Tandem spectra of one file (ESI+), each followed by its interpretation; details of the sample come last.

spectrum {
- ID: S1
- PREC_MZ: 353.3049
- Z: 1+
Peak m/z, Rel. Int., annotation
55.0547, 94, C4H7+
57.0703, 147, C4H9+
67.0546, 527, C5H7+
69.0702, 236, C5H9+
71.0858, 92, C5H11+
81.0700, 953, C6H9+
83.0857, 174, C6H11+
93.0701, 94, C7H9+
95.0855, 999, C7H11+
97.1013, 182, C7H13+
107.0855, 81, C8H11+
109.1012, 658, C8H13+
121.1012, 141, C9H13+
123.1168, 365, C9H15+
135.1172, 98, C10H15+
137.1324, 192, C10H17+
149.1325, 70, C11H17+
335.2939, 459, C22H39O2+ loss of H2O
}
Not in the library, but it fragments like FA 18:2;O offset by +56.0626 = +C4H8. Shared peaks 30, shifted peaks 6. That gives C22H40O3 ([M+H]+). Most simply C4H8 more (longer chain), position undetermined. The link is tentative. Retention 5.5 min.

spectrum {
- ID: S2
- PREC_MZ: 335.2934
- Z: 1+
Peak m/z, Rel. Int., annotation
57.0704, 202, C4H9+
67.0545, 421, C5H7+
69.0702, 185, C5H9+
80.9479, 113, 
81.0700, 911, C6H9+
82.9455, 68, 
83.0856, 209, C6H11+
91.0543, 63, C7H7+
93.0547, 90, 
95.0855, 999, C7H11+
97.1013, 75, C7H13+
109.1012, 445, C8H13+
121.1011, 100, C9H13+
123.1167, 360, C9H15+
137.1323, 232, C10H17+ loss of C12H22O2
149.0234, 65, 
187.1347, 63, 
335.2956, 275, C22H39O2+ precursor
}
The ion is C22H39O2+. Class: Fatty Acyls. Co-elutes with S1, which gives this ion as a fragment: possibly formed in the source. Retention 5.5 min.

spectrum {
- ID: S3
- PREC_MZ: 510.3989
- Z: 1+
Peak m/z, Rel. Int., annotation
57.0704, 354, C4H9+
71.0857, 393, C5H11+
73.0286, 631, C3H5O2+
73.0651, 39, 
75.0958, 31, 
80.9482, 173, 
85.1014, 256, C6H13+
89.0597, 999, C4H9O2+
107.0704, 31, 
133.0859, 636, C6H13O3+
177.1129, 177, C8H17O4+
184.8894, 31, 
205.1077, 36, 
276.7041, 30, 
283.1756, 231, C12H27O7+
447.3430, 30, 
465.3811, 60, C25H53O7+ loss of CH3NO
510.4013, 36, C26H56NO8+ precursor
}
Likely formula C26H52O8 ([M+NH4]+, ion C26H56NO8+). Retention 5.5 min.
Ranked candidates for C26H52O8 [M+NH4]+: 0.05 CCCCCCCCCCCCCOCCOCCOCCOCCOCCOCCOC=O (in silico); 0.05 CCCCCCCCCCCCCC(=O)OCCOCCOCCOCCOCCOCCO; 0.90 none of these

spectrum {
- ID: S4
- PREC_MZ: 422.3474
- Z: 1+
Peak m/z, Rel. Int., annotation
57.0703, 369, C4H9+
71.0858, 370, C5H11+
73.0286, 792, C3H5O2+
80.9478, 200, 
82.9450, 41, 
85.1012, 250, C6H13+
89.0597, 999, 
90.9767, 38, 
107.0703, 52, C4H11O3+
116.8899, 35, 
117.0547, 212, C5H9O3+
133.0858, 527, 
177.1128, 78, 
195.1227, 865, C8H19O5+
205.1080, 39, 
223.1178, 184, C9H19O6+ loss of C13H29N
365.1045, 47, 
377.3279, 71, C21H45O5+ loss of CH3NO
}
Likely formula C22H44O6 ([M+NH4]+, ion C22H48NO6+). Retention 5.6 min.
Ranked candidates for C22H44O6 [M+NH4]+: 0.20 CCCCCCCCCCCCCOCCOCCOCCOCCOC=O (in silico); 0.80 none of these

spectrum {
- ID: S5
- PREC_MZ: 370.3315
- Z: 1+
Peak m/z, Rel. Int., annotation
55.0547, 53, C4H7+
57.0704, 59, C4H9+
69.0702, 43, C5H9+
71.0858, 40, 
72.0810, 971, C4H10N+
81.0702, 50, C6H9+
83.0857, 52, C6H11+
85.1013, 32, 
86.0965, 999, C5H12N+
89.0597, 172, 
95.0856, 60, C7H11+
109.1010, 54, C8H13+
118.0863, 877, C5H12NO2+
132.1019, 642, C6H14NO2+
133.0860, 93, 
184.8887, 37, 
324.3263, 30, 
329.2071, 64, 
}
Likely formula C22H43NO3 ([M+H]+, ion C22H44NO3+). Class: Carboxylic acids and derivatives. Retention 5.6 min.
Ranked candidates for C22H43NO3 [M+H]+: 0.30 Leu-C16:0, CCCCCCCCCCCCCCCC(=O)NC(CC(C)C)C(=O)O; 0.09 N-Palmitoyl isoleucine, CCCCCCCCCCCCCCCC(=O)NC(C(=O)O)C(C)CC; 0.61 none of these

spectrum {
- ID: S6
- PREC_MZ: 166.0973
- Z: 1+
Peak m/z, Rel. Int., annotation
81.0424, 27, 
83.0605, 80, C4H7N2+ loss of C4H5NO
84.0445, 64, C4H6NO+ loss of C4H6N2
84.9598, 51, 
107.0603, 49, C6H7N2+ loss of C2H5NO
120.0808, 123, 
124.0870, 999, C6H10N3+ loss of C2H2O
125.0710, 91, C6H9N2O+ loss of C2H3N
125.0822, 113, 
125.0904, 26, 
142.9672, 21, 
148.0869, 107, C8H10N3+ loss of H2O
149.0709, 42, C8H9N2O+ loss of NH3
149.0821, 21, 
166.0974, 428, C8H12N3O+ precursor
}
The ion is C8H12N3O+. Retention 5.6 min.

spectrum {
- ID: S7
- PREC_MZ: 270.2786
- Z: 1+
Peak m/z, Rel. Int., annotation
57.0704, 194, C4H9+
62.9824, 5, 
71.0859, 104, C5H11+ loss of C12H25NO
77.9262, 6, 
80.9479, 30, 
82.9450, 8, 
83.0855, 8, C6H11+ loss of C11H25NO
85.1013, 52, C6H13+ loss of C11H23NO
124.0869, 6, 
165.8537, 7, 
254.1404, 7, 
270.2788, 999, C17H36NO+ precursor
}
The ion is C17H36NO+. Retention 5.6 min.

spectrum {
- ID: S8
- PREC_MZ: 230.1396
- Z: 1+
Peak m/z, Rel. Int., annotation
58.0658, 11, C3H8N+ loss of C9H8N4
107.0605, 22, C6H7N2+ loss of C6H9N3
120.9652, 9, 
121.9731, 15, 
124.0871, 13, C6H10N3+ loss of C6H6N2
144.9892, 11, 
147.9526, 10, 
148.0868, 249, C8H10N3+ loss of C4H6N2
149.0711, 72, 
162.9999, 12, 
165.9632, 58, 
170.9837, 9, 
172.0874, 14, C10H10N3+ loss of C2H6N2
184.8901, 43, 
189.1134, 199, C10H13N4+ loss of C2H3N
190.0982, 36, 
211.1260, 11, 
230.1407, 999, C12H16N5+ precursor
}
The ion is C12H16N5+. Retention 5.7 min.

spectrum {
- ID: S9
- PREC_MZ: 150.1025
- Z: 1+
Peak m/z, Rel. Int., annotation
56.0499, 66, C3H6N+ loss of C5H6N2
68.0497, 130, C4H6N+ loss of C4H6N2
87.0041, 240, 
89.0599, 181, 
100.0243, 25, 
104.0527, 67, 
109.0761, 267, C6H9N2+ loss of C2H3N
110.0601, 127, 
110.0711, 43, C5H8N3+ loss of C3H4
110.0840, 199, 
113.9640, 99, 
123.0915, 63, C7H11N2+ loss of HCN
128.0190, 65, 
131.9737, 55, 
133.0314, 37, 
133.0760, 205, C8H9N2+ loss of NH3
134.0714, 90, C7H8N3+ loss of CH4
150.1024, 999, C8H12N3+ precursor
}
The ion is C8H12N3+. Retention 5.7 min.

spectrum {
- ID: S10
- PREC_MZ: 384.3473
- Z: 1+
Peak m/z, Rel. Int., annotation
57.0703, 22, 
69.0702, 45, C5H9+
71.0860, 23, 
80.9480, 120, 
81.0701, 31, 
83.0857, 37, 
86.0965, 999, C5H12N+
87.1002, 24, 
95.0856, 38, 
97.1012, 31, 
109.1015, 24, 
123.1167, 23, 
132.1019, 701, C6H14NO2+
338.3422, 58, C22H44NO+ loss of CH2O2
343.2216, 56, 
}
Likely formula C23H45NO3 ([M+H]+, ion C23H46NO3+). Retention 5.7 min.

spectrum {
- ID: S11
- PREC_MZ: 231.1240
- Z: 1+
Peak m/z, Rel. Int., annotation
82.0651, 19, C5H8N+ loss of C7H7N3O
83.0604, 44, C4H7N2+ loss of C8H8N2O
84.0444, 14, C4H6NO+ loss of C8H9N3
90.9764, 35, 
104.0080, 33, 
107.0606, 87, C6H7N2+ loss of C6H8N2O
124.0868, 15, C6H10N3+ loss of C6H5NO
147.0914, 30, C9H11N2+ loss of C3H4N2O
148.0869, 175, C8H10N3+ loss of C4H5NO
149.0712, 166, C8H9N2O+ loss of C4H6N2
150.0665, 116, C7H8N3O+ loss of C5H7N
162.9977, 15, 
172.0867, 18, C10H10N3+ loss of C2H5NO
184.8886, 32, 
189.1137, 130, C10H13N4+ loss of C2H2O
190.0972, 145, C10H12N3O+ loss of C2H3N
213.1125, 14, C12H13N4+ loss of H2O
231.1236, 999, C12H15N4O+ precursor
}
The ion is C12H15N4O+. Retention 5.7 min.

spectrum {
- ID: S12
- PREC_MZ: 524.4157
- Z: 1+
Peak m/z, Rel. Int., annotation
57.0704, 363, C4H9+
59.0497, 82, C3H7O+
71.0859, 399, C5H11+
73.0287, 593, C3H5O2+
73.0651, 61, C4H9O+
80.9482, 183, 
85.1015, 277, C6H13+
89.0598, 999, 
117.0913, 48, C6H13O2+
133.0859, 549, 
159.1028, 50, 
161.9898, 54, 
177.1126, 101, 
271.8027, 49, 
283.1749, 351, C12H27O7+
285.2807, 59, 
339.9076, 48, 
396.4709, 48, 
}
Likely formula C27H54O8 ([M+NH4]+, ion C27H58NO8+). Retention 5.7 min.
Ranked candidates for C27H54O8 [M+NH4]+: 0.14 CCCCCCCCCCCCCCOCCOCCOCCOCCOCCOCCOC=O (in silico); 0.86 none of these

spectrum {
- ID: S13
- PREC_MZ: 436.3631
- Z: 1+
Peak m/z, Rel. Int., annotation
57.0703, 256, C4H9+
71.0858, 195, C5H11+
73.0287, 694, C3H5O2+
80.9479, 123, 
82.9452, 29, 
85.1012, 147, C6H13+
89.0597, 999, 
107.0705, 62, C4H11O3+
127.9415, 33, 
133.0858, 547, 
146.8609, 31, 
151.0959, 38, 
177.1118, 63, 
184.8874, 39, 
195.1227, 686, C8H19O5+
205.1077, 35, 
223.1177, 127, C9H19O6+
391.3421, 163, C22H47O5+ loss of CH3NO
}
Likely formula C23H46O6 ([M+NH4]+, ion C23H50NO6+). Class: Carboxylic acids and derivatives. Retention 5.8 min.
Ranked candidates for C23H46O6 [M+NH4]+: 0.21 CCCCCCCCCCCCCCOCCOCCOCCOCCOC=O (in silico); 0.79 none of these

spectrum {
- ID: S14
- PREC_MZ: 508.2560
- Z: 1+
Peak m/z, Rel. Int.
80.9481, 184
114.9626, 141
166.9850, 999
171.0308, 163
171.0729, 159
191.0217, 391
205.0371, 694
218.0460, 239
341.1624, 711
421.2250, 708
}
Unknown. Retention 5.8 min.

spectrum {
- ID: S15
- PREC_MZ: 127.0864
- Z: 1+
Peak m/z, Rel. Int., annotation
58.0656, 76, C3H8N+ loss of C3H3NO
59.0608, 738, C2H7N2+ loss of C4H4O
60.0449, 61, C2H6NO+ loss of C4H5N
68.0498, 211, C4H6N+ loss of C2H5NO
69.0339, 241, C4H5O+ loss of C2H6N2
81.0337, 167, C5H5O+ loss of CH6N2
82.0652, 223, C5H8N+ loss of CH3NO
84.0445, 103, C4H6NO+ loss of C2H5N
84.0809, 82, C5H10N+ loss of HNCO
85.0397, 733, C3H5N2O+ loss of C3H6
85.0761, 502, C4H9N2+ loss of C2H2O
86.0601, 155, C4H8NO+ loss of C2H3N
86.0963, 123, 
99.0916, 163, C5H11N2+ loss of CO
109.0284, 583, 
109.0760, 58, C6H9N2+ loss of H2O
110.0601, 101, C6H8NO+ loss of NH3
127.0865, 999, C6H11N2O+ precursor
}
Likely formula C6H10N2O ([M+H]+, ion C6H11N2O+). Retention 5.9 min.
Ranked candidates for C6H10N2O [M+H]+: 0.51 2,4-dimethyl-4,5-dihydro-1H-pyrimidin-6-one, CC1=NC(C)CC(=O)N1; 0.12 2,5-dimethyl-4,5-dihydro-1H-pyrimidin-6-one, CC1=NCC(C)C(=O)N1; 0.05 2-methyl-1,4,5,6-tetrahydro-1,3-diazepin-7-one, CC1=NCCCC(=O)N1; 0.32 none of these

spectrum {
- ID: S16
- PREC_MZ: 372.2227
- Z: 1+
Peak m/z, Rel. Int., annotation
62.0327, 26, 
73.0287, 542, C3H5O2+
89.0597, 999, C4H9O2+
110.9790, 34, 
117.0543, 33, 
133.0860, 594, C6H13O3+
177.1123, 162, C8H17O4+ loss of C7H17NO5
208.7664, 34, 
327.2000, 269, C14H31O8+ loss of CH3NO
}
Likely formula C15H30O9 ([M+NH4]+, ion C15H34NO9+). Retention 5.9 min.
Ranked candidates for C15H30O9 [M+NH4]+: 0.22 O=COCCOCCOCCOCCOCCOCCOCCO (in silico); 0.05 O=C(O)CCOCCOCCOCCOCCOCCOCCO; 0.73 none of these

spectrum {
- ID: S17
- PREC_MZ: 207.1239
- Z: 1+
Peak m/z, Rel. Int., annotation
73.0651, 36, 
83.0605, 151, C4H7N2+ loss of C6H8N2O
84.0447, 40, 
115.9640, 257, 
120.0806, 39, 
124.0870, 256, C6H10N3+ loss of C4H5NO
125.0710, 46, C6H9N2O+ loss of C4H6N2
133.9747, 102, 
148.0869, 245, C8H10N3+ loss of C2H5NO
149.0710, 128, C8H9N2O+ loss of C2H6N2
150.0662, 21, 
165.0770, 21, 
165.1136, 999, C8H13N4+ loss of C2H2O
165.9913, 21, 
166.0975, 334, C8H12N3O+ loss of C2H3N
184.0018, 41, 
190.0979, 53, C10H12N3O+ loss of NH3
207.1244, 261, C10H15N4O+ precursor
}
The ion is C10H15N4O+. Retention 6.1 min.

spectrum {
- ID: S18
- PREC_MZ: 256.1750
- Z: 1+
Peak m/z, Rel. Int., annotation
53.0828, 29, 
87.0441, 47, C4H7O2+ loss of C6H19NO4
89.0598, 999, C4H9O2+ (*CCOCCO)
133.0859, 772, C6H13O3+ (*CCOCCOCCO)
151.9616, 47, 
177.1132, 75, C8H17O4+ (*CCOCCOCCOCCO)
195.1228, 64, C8H19O5+ (*OCCOCCOCCOCCO)
239.1488, 631, C10H23O6+ loss of NH3
}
[M+NH4]+ of C10H22O6: pentaethylene glycol, OCCOCCOCCOCCOCCO. Class: Organooxygen compounds. Retention 6.1 min.
Ranked candidates for C10H22O6 [M+NH4]+: 0.91 pentaethylene glycol, OCCOCCOCCOCCOCCO; 0.09 none of these

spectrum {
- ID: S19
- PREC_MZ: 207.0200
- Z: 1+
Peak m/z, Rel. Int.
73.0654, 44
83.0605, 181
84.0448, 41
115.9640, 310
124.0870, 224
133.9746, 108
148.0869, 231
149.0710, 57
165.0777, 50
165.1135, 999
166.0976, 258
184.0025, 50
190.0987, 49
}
No annotation. Retention 6.1 min.

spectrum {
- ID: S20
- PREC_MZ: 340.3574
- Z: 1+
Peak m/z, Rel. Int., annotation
57.0703, 24, C4H9+
71.0493, 23, C4H7O+
71.0858, 7, C5H11+
88.0758, 165, C4H10NO+
270.3153, 6, 
284.2951, 6, 
340.3576, 999, C22H46NO+ precursor
}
Likely formula C22H45NO ([M+H]+, ion C22H46NO+). Retention 6.3 min.
Ranked candidates for C22H45NO [M+H]+: 0.47 N-octadecylbutanamide, CCCCCCCCCCCCCCCCCCNC(=O)CCC; 0.04 2-methyl-N-octadecylpropanamide, CCCCCCCCCCCCCCCCCCNC(=O)C(C)C; 0.49 none of these

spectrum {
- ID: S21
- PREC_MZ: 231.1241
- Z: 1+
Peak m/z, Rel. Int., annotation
82.0652, 47, C5H8N+ loss of C7H7N3O
83.0606, 79, C4H7N2+ loss of C8H8N2O
107.0604, 133, C6H7N2+ loss of C6H8N2O
118.9493, 20, 
121.9725, 41, 
123.9718, 27, 
125.0711, 17, C6H9N2O+ loss of C6H6N2
126.0550, 16, 
130.0246, 31, 
136.9602, 17, 
148.0872, 142, C8H10N3+ loss of C4H5NO
149.0716, 81, C8H9N2O+ loss of C4H6N2
150.0663, 192, C7H8N3O+ loss of C5H7N
165.9628, 64, 
167.9621, 34, 
189.1135, 44, C10H13N4+ loss of C2H2O
190.0973, 50, C10H12N3O+ loss of C2H3N
231.1240, 999, C12H15N4O+ precursor
}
Likely formula C12H14N4O ([M+H]+, ion C12H15N4O+). Retention 6.4 min.
Ranked candidates for C12H14N4O [M+H]+: 0.06 Cc1cc(-n2c(C)nc(C)cc2=O)nc(C)n1 (in silico); 0.04 Cc1cc(N2N=C(C3CC3)CC2=O)nc(C)n1; 0.90 none of these

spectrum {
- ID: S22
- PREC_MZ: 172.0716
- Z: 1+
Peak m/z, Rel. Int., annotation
70.0403, 25, 
72.0447, 80, C3H6NO+ loss of C3H4N2O2
83.0857, 22, 
89.0711, 127, C3H9N2O+ loss of C3HNO2
113.0348, 35, 
130.0612, 999, C4H8N3O2+ loss of C2H2O
172.0721, 38, C6H10N3O3+ precursor
}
Likely formula C6H9N3O3 ([M+H]+, ion C6H10N3O3+). Retention 6.5 min.

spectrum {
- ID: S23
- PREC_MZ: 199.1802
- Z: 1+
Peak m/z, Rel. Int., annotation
72.0447, 47, C3H6NO+ loss of C8H17N
74.0967, 999, C4H12N+ loss of C7H11NO
86.0969, 41, C5H12N+ loss of C6H11NO
100.0756, 236, C5H10NO+ loss of C6H13N
111.0915, 56, C6H11N2+ loss of C5H12O
114.9798, 78, 
115.9635, 55, 
116.9724, 47, 
117.9598, 68, 
132.9910, 209, 
135.9707, 72, 
139.0869, 106, 
158.0712, 44, 
158.1543, 500, C9H20NO+ loss of C2H3N
172.0753, 48, 
199.1814, 363, C11H23N2O+ precursor
}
The ion is C11H23N2O+. Retention 6.5 min.

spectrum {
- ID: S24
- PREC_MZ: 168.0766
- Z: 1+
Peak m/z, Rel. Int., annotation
59.0609, 49, C2H7N2+ loss of C5H3NO2
85.0399, 44, C3H5N2O+ loss of C4H5NO
89.0598, 56, 
109.0397, 40, 
125.0821, 151, 
126.0662, 331, C5H8N3O+ loss of C2H2O
127.0502, 53, C5H7N2O2+ loss of C2H3N
127.0605, 59, 
127.9678, 40, 
150.0662, 999, C7H8N3O+ loss of H2O
151.0698, 34, 
151.0964, 33, 
168.0768, 772, C7H10N3O2+ precursor
}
Likely formula C7H9N3O2 ([M+H]+, ion C7H10N3O2+). Retention 6.5 min.
Ranked candidates for C7H9N3O2 [M+H]+: 0.06 N-(6-methoxypyrimidin-4-yl)acetamide, COc1cc(NC(C)=O)ncn1; 0.04 CC(=O)c1c(N)nc(C)[nH]c1=O (in silico); 0.03 N-(2-methyl-6-oxo-1H-pyrimidin-4-yl)acetamide, CC(=O)Nc1cc(=O)[nH]c(C)n1 (in silico); 0.87 none of these

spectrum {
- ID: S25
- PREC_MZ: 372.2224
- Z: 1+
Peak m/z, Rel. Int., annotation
73.0286, 666, C3H5O2+
89.0597, 999, C4H9O2+
95.0854, 98, C7H11+
133.0859, 689, C6H13O3+
134.8228, 81, 
177.1120, 110, C8H17O4+ loss of C7H17NO5
249.9331, 68, 
322.8085, 74, 
323.9435, 80, 
327.2026, 107, C14H31O8+ loss of CH3NO
356.0594, 67, 
}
Likely formula C15H30O9 ([M+NH4]+, ion C15H34NO9+). Class: Carboxylic acids and derivatives. Retention 6.5 min.
Ranked candidates for C15H30O9 [M+NH4]+: 0.22 O=COCCOCCOCCOCCOCCOCCOCCO (in silico); 0.05 O=C(O)CCOCCOCCOCCOCCOCCOCCO; 0.73 none of these

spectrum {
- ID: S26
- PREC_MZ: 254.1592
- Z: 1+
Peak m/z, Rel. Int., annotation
58.0800, 25, 
60.0555, 26, 
87.0441, 999, C4H7O2+ loss of C6H17NO4
89.0598, 36, 
131.0700, 152, C6H11O3+ loss of C4H13NO3
137.0654, 32, 
172.0866, 57, 
219.1228, 112, C10H19O5+ loss of H2O + NH3
}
Likely formula C10H20O6 ([M+NH4]+, ion C10H24NO6+). Retention 6.6 min.
Ranked candidates for C10H20O6 [M+NH4]+: 0.07 O=CCOCCOCCOCCOCCO; 0.03 2-[2-[2-(2-hydroxyethoxy)ethoxy]ethoxy]ethyl acetate, CC(=O)OCCOCCOCCOCCO (in silico); 0.90 none of these

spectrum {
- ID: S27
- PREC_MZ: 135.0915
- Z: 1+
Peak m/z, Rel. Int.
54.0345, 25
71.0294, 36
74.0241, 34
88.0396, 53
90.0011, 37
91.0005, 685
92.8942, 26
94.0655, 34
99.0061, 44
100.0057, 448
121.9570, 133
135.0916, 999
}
No annotation. Retention 6.6 min.

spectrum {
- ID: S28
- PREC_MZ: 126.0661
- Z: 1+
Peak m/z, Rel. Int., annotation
84.0445, 116, C4H6NO+ loss of CH2N2
85.0286, 13, 
85.0397, 25, C3H5N2O+ loss of C2H3N
85.0475, 9, 
107.0603, 6, 
126.0662, 999, C5H8N3O+ precursor
}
Likely formula C5H7N3O ([M+H]+, ion C5H8N3O+). Retention 6.6 min.
Ranked candidates for C5H7N3O [M+H]+: 0.40 2-amino-4-hydroxy-6-methylpyrimidine, Cc1cc(O)nc(N)n1; 0.60 none of these

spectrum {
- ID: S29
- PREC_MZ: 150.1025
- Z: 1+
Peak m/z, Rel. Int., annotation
56.0499, 23, C3H6N+ loss of C5H6N2
68.0499, 160, C4H6N+ loss of C4H6N2
69.0449, 48, C3H5N2+ loss of C5H7N
83.0604, 49, C4H7N2+ loss of C4H5N
89.0595, 40, 
104.0530, 35, 
108.0554, 18, C5H6N3+ loss of C3H6
108.0803, 23, C7H10N+ loss of CH2N2
109.0761, 338, C6H9N2+ loss of C2H3N
110.0601, 64, 
110.0712, 45, C5H8N3+ loss of C3H4
110.0840, 199, 
123.0917, 71, C7H11N2+ loss of HCN
126.0658, 21, 
128.0191, 23, 
133.0760, 167, C8H9N2+ loss of NH3
134.0710, 61, C7H8N3+ loss of CH4
150.1023, 999, C8H12N3+ precursor
}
The ion is C8H12N3+. Retention 6.8 min.

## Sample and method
Source given for the study: environmental samples
MS platform: Q Exactive
Preparation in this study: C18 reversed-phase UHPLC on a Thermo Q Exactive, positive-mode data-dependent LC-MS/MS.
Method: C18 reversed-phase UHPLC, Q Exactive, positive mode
Data set: EMP 500 Metabolomics
Tags: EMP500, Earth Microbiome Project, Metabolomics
